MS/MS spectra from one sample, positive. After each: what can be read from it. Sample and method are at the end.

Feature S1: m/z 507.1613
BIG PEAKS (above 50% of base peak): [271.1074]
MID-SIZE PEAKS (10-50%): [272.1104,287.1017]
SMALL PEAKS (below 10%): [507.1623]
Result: No confident match or formula. Retention time: 2.2 min.

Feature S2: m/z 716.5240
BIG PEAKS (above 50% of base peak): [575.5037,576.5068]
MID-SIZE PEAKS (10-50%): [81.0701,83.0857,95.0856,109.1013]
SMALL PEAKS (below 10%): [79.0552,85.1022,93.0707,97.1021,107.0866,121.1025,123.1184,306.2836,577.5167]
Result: [M+H]+ of PE 34:2, C39H74NO8P (rule-based lipid annotation). Retention time: 3.7 min.
Assigned peaks: 577.5167: C37H69O4+; 575.5037: C37H67O4+; 109.1013: C8H13+; 97.1021: C7H13+; 95.0856: C7H11+; 93.0707: C7H9+; 85.1022: C6H13+; 83.0857: C6H11+; 81.0701: C6H9+; 79.0552: C6H7+

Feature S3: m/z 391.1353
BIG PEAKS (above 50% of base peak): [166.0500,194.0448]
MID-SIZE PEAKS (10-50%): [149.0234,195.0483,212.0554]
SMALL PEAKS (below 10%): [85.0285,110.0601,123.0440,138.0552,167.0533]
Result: DIMBOA + O-Hex, COc1ccc2c(c1)OC(OC1OC(CO)C(O)C(O)C1O)C(=O)N2O or a close isomer (C15H19NO10, [M+NH4]+). Confidence 0.90. Retention time: 2.1 min.
Assigned peaks: 212.0554: C9H10NO5+; 194.0448: C9H8NO4+; 166.0500: C8H8NO3+; 149.0234: C8H5O3+; 138.0552: C7H8NO2+; 123.0440: C7H7O2+; 110.0601: C6H8NO+; 85.0285: C4H5O2+
Candidates for C15H19NO10 [M+NH4]+, with the chance of each: DIMBOA + O-Hex, COc1ccc2c(c1)OC(OC1OC(CO)C(O)C(O)C1O)C(=O)N2O (0.90); not listed (0.10)

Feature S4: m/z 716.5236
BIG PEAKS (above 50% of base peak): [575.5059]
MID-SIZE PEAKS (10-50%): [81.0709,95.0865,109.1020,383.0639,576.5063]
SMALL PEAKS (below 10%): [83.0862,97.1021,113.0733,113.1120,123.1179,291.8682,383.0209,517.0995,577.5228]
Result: [M+H]+ of PE 34:2, C39H74NO8P (rule-based lipid annotation). Only the total of carbons and double bonds is known. Retention time: 3.3 min.
Assigned peaks: 575.5059: C37H67O4+; 109.1020: C8H13+; 97.1021: C7H13+; 95.0865: C7H11+; 83.0862: C6H11+

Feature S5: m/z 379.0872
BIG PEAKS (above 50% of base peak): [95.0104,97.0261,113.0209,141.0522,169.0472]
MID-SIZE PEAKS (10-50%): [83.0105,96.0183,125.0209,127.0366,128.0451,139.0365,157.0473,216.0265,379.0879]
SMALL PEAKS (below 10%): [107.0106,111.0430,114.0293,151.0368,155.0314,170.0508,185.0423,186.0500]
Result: Not annotated. Retention time: 2.4 min.

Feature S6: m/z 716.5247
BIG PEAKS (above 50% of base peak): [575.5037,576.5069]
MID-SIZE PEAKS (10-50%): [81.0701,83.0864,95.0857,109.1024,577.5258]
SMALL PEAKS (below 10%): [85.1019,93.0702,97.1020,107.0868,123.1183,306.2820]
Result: phosphatidylethanolamine; PE 34:2; C39H74NO8P; [M+H]+. Retention time: 3.5 min.
Assigned peaks: 575.5037: C37H67O4+; 97.1020: C7H13+; 95.0857: C7H11+; 93.0702: C7H9+; 85.1019: C6H13+; 83.0864: C6H11+; 81.0701: C6H9+

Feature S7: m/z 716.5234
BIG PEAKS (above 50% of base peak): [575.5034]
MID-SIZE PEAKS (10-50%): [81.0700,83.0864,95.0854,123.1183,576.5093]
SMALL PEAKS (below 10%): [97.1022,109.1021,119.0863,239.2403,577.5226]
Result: [M+H]+ of PE 34:2, C39H74NO8P (rule-based lipid annotation). Retention time: 3.4 min.
Assigned peaks: 575.5034: C37H67O4+; 119.0863: C9H11+; 109.1021: C8H13+; 95.0854: C7H11+; 83.0864: C6H11+; 81.0700: C6H9+

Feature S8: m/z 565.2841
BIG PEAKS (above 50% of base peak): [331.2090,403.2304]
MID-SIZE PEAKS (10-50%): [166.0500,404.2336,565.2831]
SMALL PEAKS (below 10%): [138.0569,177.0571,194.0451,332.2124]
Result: No annotation. Retention time: 2.8 min.

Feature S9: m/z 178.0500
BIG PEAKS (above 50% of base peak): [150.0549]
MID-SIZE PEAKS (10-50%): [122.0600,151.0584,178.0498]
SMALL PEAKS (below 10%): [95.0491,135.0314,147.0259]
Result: The ion is C9H8NO3+. Confidence 1.00. Retention time: 2.1 min.
Assigned peaks: 178.0498: precursor; 150.0549: C8H8NO2+; 122.0600: C7H8NO+; 95.0491: C6H7O+

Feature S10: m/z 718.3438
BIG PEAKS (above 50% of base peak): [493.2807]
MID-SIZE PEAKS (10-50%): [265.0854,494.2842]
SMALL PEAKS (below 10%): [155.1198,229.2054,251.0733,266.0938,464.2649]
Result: No annotation. Retention time: 2.1 min.

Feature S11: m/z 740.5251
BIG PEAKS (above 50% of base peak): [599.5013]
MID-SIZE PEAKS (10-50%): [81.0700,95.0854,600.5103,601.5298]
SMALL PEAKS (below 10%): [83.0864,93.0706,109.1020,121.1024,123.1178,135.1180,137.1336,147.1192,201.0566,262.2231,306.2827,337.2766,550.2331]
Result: PE 36:4, C41H74NO8P, [M+H]+; phosphatidylethanolamine by its class-specific fragments. Retention time: 3.3 min.
Assigned peaks: 600.5103: C35H71NO4P+; 599.5013: C39H67O4+; 123.1178: C9H15+; 109.1020: C8H13+; 95.0854: C7H11+; 93.0706: C7H9+; 83.0864: C6H11+; 81.0700: C6H9+

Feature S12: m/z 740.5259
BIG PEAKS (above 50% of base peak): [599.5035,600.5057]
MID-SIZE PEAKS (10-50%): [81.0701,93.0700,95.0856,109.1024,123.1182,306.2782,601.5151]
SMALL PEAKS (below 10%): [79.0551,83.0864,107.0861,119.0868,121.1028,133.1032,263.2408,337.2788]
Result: Lipid: PE 36:4 (C41H74NO8P, [M+H]+). Retention time: 3.6 min.
Assigned peaks: 599.5035: C39H67O4+; 306.2782: C20H36NO+; 107.0861: C8H11+; 95.0856: C7H11+; 93.0700: C7H9+; 83.0864: C6H11+; 81.0701: C6H9+; 79.0551: C6H7+

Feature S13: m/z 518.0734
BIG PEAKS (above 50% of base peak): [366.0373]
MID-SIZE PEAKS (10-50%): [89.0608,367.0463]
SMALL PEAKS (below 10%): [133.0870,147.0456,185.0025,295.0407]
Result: No annotation. Retention time: 3.1 min.

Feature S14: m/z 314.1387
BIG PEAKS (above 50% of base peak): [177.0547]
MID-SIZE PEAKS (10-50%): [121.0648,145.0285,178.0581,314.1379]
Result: [M+H]+, C18H19NO4, c1(O)ccc(CCNC(=O)C=Cc2ccc(O)c(OC)c2)cc1, feruloyltyramine [level 2]. Retention time: 3.1 min.
Assigned peaks: 314.1379: precursor; 177.0547: C10H9O3+ feruloyl acylium; 145.0285: C9H5O2+; 121.0648: C8H9O+ from *CCc1ccc(O)cc1

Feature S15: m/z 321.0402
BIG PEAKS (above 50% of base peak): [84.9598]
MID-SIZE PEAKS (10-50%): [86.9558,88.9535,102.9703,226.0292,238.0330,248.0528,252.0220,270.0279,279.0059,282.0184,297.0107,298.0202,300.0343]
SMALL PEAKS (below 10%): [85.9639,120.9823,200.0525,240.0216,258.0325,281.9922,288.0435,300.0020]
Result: No confident match or formula. Retention time: 2.1 min.

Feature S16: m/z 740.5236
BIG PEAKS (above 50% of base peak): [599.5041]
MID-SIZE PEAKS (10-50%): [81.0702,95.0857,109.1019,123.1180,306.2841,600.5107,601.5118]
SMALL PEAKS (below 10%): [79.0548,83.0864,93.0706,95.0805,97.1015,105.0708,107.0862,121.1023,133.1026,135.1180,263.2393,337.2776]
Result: Fragments are those of a phosphatidylethanolamine. Mass fits PE 36:4, C41H74NO8P, as [M+H]+. Retention time: 3.4 min.
Assigned peaks: 600.5107: C35H71NO4P+; 599.5041: C39H67O4+; 109.1019: C8H13+; 107.0862: C8H11+; 105.0708: C8H9+; 97.1015: C7H13+; 95.0857: C7H11+; 93.0706: C7H9+; 83.0864: C6H11+; 81.0702: C6H9+; 79.0548: C6H7+

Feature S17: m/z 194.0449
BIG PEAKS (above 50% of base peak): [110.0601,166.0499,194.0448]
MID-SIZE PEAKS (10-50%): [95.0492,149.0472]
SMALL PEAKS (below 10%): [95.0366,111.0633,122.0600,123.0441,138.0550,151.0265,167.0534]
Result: The ion is C9H8NO4+. Confidence 1.00. Retention time: 2.2 min.
Assigned peaks: 194.0448: precursor; 166.0499: C8H8NO3+; 149.0472: C8H7NO2+•; 138.0550: C7H8NO2+; 123.0441: C7H7O2+; 122.0600: C7H8NO+; 110.0601: C6H8NO+; 95.0492: C6H7O+

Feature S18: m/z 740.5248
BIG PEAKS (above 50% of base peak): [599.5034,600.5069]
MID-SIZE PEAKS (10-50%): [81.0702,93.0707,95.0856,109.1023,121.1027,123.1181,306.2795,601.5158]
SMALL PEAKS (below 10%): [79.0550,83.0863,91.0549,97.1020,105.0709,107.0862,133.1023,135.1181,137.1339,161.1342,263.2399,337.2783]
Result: Lipid: PE 36:4 (C41H74NO8P, [M+H]+). Retention time: 3.5 min.
Assigned peaks: 599.5034: C39H67O4+; 306.2795: C20H36NO+; 107.0862: C8H11+; 105.0709: C8H9+; 97.1020: C7H13+; 95.0856: C7H11+; 93.0707: C7H9+; 91.0549: C7H7+; 83.0863: C6H11+; 81.0702: C6H9+; 79.0550: C6H7+

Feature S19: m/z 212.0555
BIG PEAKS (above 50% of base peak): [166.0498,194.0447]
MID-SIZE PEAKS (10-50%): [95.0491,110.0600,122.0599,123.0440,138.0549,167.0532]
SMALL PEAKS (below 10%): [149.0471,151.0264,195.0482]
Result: The ion is C9H10NO5+. Confidence 1.00. Retention time: 2.1 min.
Assigned peaks: 194.0447: C9H8NO4+; 166.0498: C8H8NO3+; 138.0549: C7H8NO2+; 123.0440: C7H7O2+; 122.0599: C7H8NO+; 110.0600: C6H8NO+; 95.0491: C6H7O+

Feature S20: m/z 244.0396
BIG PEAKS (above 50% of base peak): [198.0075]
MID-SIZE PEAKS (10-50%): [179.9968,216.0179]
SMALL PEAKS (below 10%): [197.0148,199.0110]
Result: Unassigned. Retention time: 2.6 min.

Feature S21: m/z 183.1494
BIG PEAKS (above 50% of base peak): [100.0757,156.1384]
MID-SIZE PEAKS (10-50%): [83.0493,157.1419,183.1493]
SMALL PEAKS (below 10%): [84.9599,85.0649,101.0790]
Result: C10H19N2O+; most likely C10H18N2O as [M+H]+. No structure assigned. Confidence 0.98. Retention time: 2.9 min.
Assigned peaks: 183.1493: precursor; 156.1384: C9H18NO+; 100.0757: C5H10NO+; 85.0649: C5H9O+; 83.0493: C5H7O+

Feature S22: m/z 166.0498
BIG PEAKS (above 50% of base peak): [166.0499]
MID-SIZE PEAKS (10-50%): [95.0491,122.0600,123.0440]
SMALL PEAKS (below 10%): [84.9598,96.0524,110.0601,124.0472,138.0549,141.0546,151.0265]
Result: Tentative: Coixol (C8H7NO3, [M+H]+), COc1ccc2[nH]c(=O)oc2c1, or a close isomer. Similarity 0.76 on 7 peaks. Retention time: 2.4 min.
Assigned peaks: 166.0499: precursor; 151.0265: C7H5NO3+•; 138.0549: C7H8NO2+; 123.0440: C7H7O2+; 122.0600: C7H8NO+; 110.0601: C6H8NO+; 95.0491: C6H7O+

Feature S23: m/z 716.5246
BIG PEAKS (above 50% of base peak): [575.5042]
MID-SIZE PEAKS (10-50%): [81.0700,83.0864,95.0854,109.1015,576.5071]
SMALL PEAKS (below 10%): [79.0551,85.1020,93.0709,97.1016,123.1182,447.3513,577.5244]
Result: phosphatidylethanolamine; PE 34:2; C39H74NO8P; [M+H]+. Retention time: 3.6 min.
Assigned peaks: 575.5042: C37H67O4+; 109.1015: C8H13+; 97.1016: C7H13+; 95.0854: C7H11+; 93.0709: C7H9+; 85.1020: C6H13+; 83.0864: C6H11+; 81.0700: C6H9+; 79.0551: C6H7+

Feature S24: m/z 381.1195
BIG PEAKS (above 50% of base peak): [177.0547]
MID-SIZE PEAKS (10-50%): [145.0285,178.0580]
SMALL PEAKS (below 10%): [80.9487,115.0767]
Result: The ion is C18H21O9+. Confidence 0.96. Retention time: 3.2 min.
Assigned peaks: 177.0547: C10H9O3+; 145.0285: C9H5O2+

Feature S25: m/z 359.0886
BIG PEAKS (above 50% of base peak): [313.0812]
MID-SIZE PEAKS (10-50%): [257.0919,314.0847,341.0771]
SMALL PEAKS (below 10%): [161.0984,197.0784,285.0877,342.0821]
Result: No confident match or formula. Retention time: 2.3 min.

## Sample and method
Organism: Zea mays
Mass spectrometer: Q-Exactive
Preparation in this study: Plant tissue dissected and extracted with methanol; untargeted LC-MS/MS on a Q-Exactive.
Extract: methanol
Treatment: untreated control
Material: corn plant tissue
Dataset: Corn-Bacillus Interaction V
Accession: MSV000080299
